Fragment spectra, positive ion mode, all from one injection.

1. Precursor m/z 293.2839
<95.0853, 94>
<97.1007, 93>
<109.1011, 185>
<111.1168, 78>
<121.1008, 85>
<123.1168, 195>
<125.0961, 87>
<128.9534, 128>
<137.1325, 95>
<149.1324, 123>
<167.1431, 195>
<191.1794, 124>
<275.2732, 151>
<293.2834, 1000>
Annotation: The ion is C20H37O+. Eluted at 1696 s.

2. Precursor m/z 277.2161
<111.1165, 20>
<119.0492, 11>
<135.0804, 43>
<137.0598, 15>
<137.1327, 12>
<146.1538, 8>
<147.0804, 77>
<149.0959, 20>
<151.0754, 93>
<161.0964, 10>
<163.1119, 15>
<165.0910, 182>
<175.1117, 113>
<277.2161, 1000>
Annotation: The ion is C18H29O2+. Eluted at 1381 s.

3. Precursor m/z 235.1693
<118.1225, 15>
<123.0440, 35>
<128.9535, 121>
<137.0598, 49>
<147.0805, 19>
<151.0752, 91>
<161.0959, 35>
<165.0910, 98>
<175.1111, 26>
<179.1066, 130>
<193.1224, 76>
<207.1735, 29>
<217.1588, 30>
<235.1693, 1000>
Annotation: Likely formula C15H22O2 ([M+H]+, ion C15H23O2+). Eluted at 1177 s.

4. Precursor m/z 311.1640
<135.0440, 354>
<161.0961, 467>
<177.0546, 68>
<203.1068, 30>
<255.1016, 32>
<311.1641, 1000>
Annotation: C20H22O3, seen as [M+H]+. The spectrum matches Avobenzone, COc1ccc(C(=O)CC(=O)c2ccc(C(C)(C)C)cc2)cc1 (MSI level 2). (Phenylpropanoids and polyketides > Linear 1,3-diarylpropanoids). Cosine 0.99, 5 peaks. Eluted at 1281 s.

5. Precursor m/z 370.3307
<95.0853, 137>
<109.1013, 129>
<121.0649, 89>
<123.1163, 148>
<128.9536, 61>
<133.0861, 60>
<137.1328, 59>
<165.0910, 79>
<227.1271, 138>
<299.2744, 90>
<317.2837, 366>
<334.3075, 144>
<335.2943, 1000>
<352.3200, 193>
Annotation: Likely formula C22H40O3 ([M+NH4]+, ion C22H44NO3+). Eluted at 1089 s.

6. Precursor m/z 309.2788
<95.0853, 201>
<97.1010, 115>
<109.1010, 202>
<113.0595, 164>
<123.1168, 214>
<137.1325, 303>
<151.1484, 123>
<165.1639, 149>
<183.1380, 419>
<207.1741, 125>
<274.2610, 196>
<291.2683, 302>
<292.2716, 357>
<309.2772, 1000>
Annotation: The ion is C20H37O2+. Eluted at 1591 s.

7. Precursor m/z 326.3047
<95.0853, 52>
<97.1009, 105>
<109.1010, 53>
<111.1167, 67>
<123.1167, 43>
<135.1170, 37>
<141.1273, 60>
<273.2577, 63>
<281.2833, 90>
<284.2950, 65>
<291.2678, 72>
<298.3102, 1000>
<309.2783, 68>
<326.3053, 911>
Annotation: The ion is C20H40NO2+. Eluted at 1178 s.

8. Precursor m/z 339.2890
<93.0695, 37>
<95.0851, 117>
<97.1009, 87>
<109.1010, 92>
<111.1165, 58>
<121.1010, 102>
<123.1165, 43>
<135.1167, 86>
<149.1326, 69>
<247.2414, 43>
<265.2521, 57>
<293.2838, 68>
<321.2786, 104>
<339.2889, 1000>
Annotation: The ion is C21H39O3+. Eluted at 1226 s.

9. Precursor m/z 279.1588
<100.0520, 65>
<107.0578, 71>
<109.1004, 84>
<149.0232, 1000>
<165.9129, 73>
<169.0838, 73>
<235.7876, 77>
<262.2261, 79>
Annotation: Likely formula C16H22O4 ([M+H]+, ion C16H23O4+). Class: Benzene and substituted derivatives. Eluted at 1269 s.
Ranked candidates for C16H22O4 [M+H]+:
0.33 Dibutyl phthalate, CCCCOC(=O)c1ccccc1C(=O)OCCCC
0.07 Diisobutyl phthalate, CC(C)COC(=O)c1ccccc1C(=O)OCC(C)C
0.06 Octyl hydrogen phthalate, CCCCCCCCOC(=O)c1ccccc1C(=O)O
0.54 not listed

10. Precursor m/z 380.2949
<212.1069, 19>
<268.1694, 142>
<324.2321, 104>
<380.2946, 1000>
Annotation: Likely formula C26H37NO ([M+H]+, ion C26H38NO+). Eluted at 1665 s.
Ranked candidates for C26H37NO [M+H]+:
0.22 2-phenyl-N-(2,4,6-tritert-butylphenyl)acetamide, CC(C)(C)c1cc(C(C)(C)C)c(NC(=O)Cc2ccccc2)c(C(C)(C)C)c1
0.04 Cc1ccc(C(=O)Nc2c(C(C)(C)C)cc(C(C)(C)C)cc2C(C)(C)C)cc1 (in silico)
0.74 not listed

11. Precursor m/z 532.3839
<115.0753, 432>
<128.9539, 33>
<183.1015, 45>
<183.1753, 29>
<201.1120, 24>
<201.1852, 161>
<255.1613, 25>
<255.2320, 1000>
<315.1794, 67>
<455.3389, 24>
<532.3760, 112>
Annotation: Likely formula C28H50O8 ([M+NH4]+, ion C28H54NO8+). Eluted at 1573 s.

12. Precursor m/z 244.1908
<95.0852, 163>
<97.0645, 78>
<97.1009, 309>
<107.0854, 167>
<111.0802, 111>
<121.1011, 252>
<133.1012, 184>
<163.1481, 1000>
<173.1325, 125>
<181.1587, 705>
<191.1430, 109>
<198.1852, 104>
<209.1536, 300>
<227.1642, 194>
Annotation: The ion is C13H26NO3+. Eluted at 1620 s.

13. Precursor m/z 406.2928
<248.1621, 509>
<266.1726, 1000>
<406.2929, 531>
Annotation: The ion is C22H41NNaO4+. Eluted at 1642 s.

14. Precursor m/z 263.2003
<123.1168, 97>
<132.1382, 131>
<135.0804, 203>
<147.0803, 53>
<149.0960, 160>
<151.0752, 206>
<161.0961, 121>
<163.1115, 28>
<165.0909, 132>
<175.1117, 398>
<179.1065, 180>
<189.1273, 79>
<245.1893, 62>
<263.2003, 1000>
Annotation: The ion is C17H27O2+. Eluted at 1174 s.

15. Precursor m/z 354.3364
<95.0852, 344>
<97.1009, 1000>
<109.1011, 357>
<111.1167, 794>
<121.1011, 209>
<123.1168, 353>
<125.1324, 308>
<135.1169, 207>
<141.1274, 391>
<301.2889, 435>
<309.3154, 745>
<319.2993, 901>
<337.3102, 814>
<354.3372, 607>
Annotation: The ion is C22H44NO2+. Eluted at 1410 s.

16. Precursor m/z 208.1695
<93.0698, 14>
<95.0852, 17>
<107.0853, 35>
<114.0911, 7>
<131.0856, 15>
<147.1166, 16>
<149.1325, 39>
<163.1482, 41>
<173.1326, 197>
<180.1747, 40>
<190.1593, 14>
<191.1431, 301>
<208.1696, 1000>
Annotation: The ion is C13H22NO+. Eluted at 1623 s.

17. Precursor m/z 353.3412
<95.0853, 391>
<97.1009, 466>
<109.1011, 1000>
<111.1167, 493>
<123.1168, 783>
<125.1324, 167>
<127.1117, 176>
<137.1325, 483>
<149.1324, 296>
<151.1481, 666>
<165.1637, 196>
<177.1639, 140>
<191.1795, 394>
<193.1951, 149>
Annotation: Likely formula C23H44O2 ([M+H]+, ion C23H45O2+). Eluted at 1454 s.

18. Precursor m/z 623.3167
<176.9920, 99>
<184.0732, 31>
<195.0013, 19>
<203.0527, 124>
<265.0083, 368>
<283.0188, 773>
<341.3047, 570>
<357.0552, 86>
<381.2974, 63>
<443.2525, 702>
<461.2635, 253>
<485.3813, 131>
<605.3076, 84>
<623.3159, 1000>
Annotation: [M+Na]+ of LPI 18:0, C27H53O12P. Eluted at 1197 s.

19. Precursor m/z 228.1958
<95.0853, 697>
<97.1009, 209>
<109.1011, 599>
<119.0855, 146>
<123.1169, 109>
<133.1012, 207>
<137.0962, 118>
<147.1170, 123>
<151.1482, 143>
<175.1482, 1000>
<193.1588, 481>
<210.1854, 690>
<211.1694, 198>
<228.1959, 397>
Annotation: The ion is C13H26NO2+. Class: Fatty Acyls. Eluted at 1711 s.

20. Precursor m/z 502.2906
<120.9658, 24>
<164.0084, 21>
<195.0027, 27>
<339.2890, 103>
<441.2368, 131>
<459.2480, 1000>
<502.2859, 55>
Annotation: Lipid LPE 18:1 (C23H46NO7P, [M+Na]+), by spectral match. (lysophosphatidylethanolamine). Eluted at 1291 s.

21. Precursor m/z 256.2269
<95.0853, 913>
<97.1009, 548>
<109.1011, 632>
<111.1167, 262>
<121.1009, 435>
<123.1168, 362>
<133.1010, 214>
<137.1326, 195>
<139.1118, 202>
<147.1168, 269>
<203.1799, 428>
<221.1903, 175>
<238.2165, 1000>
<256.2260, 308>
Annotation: The ion is C15H30NO2+. Eluted at 1610 s.

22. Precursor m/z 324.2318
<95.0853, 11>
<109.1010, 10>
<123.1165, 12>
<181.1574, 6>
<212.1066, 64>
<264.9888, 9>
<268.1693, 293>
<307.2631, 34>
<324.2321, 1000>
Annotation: The ion is C22H30NO+. Eluted at 1159 s.

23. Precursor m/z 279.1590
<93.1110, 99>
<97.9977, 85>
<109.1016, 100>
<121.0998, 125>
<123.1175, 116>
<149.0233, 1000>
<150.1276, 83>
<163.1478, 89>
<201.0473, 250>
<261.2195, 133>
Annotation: Likely formula C16H22O4 ([M+H]+, ion C16H23O4+). Class: Benzene and substituted derivatives. Eluted at 1206 s.
Ranked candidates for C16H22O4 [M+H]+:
0.30 Dibutyl phthalate, CCCCOC(=O)c1ccccc1C(=O)OCCCC
0.03 Octyl hydrogen phthalate, CCCCCCCCOC(=O)c1ccccc1C(=O)O
0.03 Diisobutyl phthalate, CC(C)COC(=O)c1ccccc1C(=O)OCC(C)C
0.64 not listed

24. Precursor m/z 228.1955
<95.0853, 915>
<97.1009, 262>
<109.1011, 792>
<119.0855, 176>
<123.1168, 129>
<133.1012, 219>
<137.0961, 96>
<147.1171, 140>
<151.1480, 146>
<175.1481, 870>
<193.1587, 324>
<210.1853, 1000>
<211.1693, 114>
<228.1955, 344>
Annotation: The ion is C13H26NO2+. Class: Fatty Acyls. Eluted at 1477 s.

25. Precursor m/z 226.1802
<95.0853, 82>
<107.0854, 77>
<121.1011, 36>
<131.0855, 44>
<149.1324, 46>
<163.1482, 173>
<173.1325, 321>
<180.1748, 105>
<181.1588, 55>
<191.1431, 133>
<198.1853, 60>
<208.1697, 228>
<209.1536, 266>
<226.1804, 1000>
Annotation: The ion is C13H24NO2+. Eluted at 1719 s.

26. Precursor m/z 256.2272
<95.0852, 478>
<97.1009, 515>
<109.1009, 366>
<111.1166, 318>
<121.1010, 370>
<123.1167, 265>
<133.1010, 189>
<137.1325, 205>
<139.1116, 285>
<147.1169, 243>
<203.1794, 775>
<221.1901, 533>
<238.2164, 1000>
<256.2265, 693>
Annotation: The ion is C15H30NO2+. Eluted at 1702 s.

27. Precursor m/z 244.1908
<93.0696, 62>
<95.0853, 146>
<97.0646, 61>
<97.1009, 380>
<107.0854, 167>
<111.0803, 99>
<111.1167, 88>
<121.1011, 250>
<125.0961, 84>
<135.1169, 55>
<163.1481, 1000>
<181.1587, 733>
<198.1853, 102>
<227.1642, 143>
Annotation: The ion is C13H26NO3+. Eluted at 1715 s.

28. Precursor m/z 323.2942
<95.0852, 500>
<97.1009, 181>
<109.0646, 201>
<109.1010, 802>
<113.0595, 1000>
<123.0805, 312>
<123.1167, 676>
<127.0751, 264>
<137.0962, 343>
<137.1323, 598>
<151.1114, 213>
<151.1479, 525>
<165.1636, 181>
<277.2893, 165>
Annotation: Likely formula C21H38O2 ([M+H]+, ion C21H39O2+). Eluted at 1688 s.
Ranked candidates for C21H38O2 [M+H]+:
0.16 3-Hexadecyl-5-methylfuran-2(5H)-one, CCCCCCCCCCCCCCCCC1=CC(C)OC1=O
0.84 not listed

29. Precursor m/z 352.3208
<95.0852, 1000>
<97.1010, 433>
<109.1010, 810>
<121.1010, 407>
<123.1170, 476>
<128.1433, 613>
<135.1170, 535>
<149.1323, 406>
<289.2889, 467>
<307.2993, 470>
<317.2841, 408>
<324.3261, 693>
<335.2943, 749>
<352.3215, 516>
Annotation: The ion is C22H42NO2+. Eluted at 1241 s.
Ranked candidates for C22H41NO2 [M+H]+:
0.24 azacyclotricosane-2,23-dione, O=C1CCCCCCCCCCCCCCCCCCCCC(=O)N1
0.76 not listed

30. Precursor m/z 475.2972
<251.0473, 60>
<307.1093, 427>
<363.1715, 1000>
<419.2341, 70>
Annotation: Likely formula C28H43O4P ([M+H]+, ion C28H44O4P+). Class: Organic phosphoric acids and derivatives. Eluted at 1147 s.
Ranked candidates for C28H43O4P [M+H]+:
0.35 bis(2,4-ditert-butylphenyl) hydrogen phosphate, CC(C)(C)c1ccc(OP(=O)(O)Oc2ccc(C(C)(C)C)cc2C(C)(C)C)c(C(C)(C)C)c1
0.65 not listed

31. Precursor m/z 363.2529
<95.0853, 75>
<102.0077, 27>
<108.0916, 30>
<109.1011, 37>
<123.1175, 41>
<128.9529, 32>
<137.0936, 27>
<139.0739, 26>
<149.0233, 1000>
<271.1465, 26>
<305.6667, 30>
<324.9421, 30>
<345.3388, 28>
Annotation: Likely formula C22H34O4 ([M+H]+, ion C22H35O4+). Class: Benzene and substituted derivatives. Eluted at 1695 s.
Ranked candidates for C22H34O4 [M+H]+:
0.09 Diheptyl phthalate, CCCCCCCOC(=O)c1ccccc1C(=O)OCCCCCCC
0.05 2-tetradecoxycarbonylbenzoic acid, CCCCCCCCCCCCCCOC(=O)c1ccccc1C(=O)O
0.04 Diisoheptyl phthalate, CC(C)CCCCOC(=O)c1ccccc1C(=O)OCCCCC(C)C
0.82 not listed

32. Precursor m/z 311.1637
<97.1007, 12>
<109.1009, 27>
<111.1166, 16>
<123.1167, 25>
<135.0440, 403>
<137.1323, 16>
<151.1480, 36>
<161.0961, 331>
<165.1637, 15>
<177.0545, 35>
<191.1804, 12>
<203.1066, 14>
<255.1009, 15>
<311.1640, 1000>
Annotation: Putatively Avobenzone (C20H22O3, [M+H]+): COc1ccc(C(=O)CC(=O)c2ccc(C(C)(C)C)cc2)cc1 A positional isomer or stereoisomer could give the same spectrum. Class: Phenylpropanoids and polyketides > Linear 1,3-diarylpropanoids. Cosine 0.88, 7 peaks. Eluted at 1224 s.

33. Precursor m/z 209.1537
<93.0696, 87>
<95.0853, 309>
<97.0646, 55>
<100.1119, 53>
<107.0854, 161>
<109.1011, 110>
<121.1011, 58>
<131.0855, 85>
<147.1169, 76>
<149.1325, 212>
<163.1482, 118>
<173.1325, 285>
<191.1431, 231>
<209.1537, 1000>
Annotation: The ion is C13H21O2+. Eluted at 1724 s.

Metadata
Organism: Homo sapiens
MS platform: LTQ Orbitrap Velos
Preparation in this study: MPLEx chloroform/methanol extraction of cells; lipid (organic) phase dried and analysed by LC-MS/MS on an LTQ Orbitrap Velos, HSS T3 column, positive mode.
Material: primary lung fibroblasts
Time: 48 h
Treatment: mock infection (no virus)
Method: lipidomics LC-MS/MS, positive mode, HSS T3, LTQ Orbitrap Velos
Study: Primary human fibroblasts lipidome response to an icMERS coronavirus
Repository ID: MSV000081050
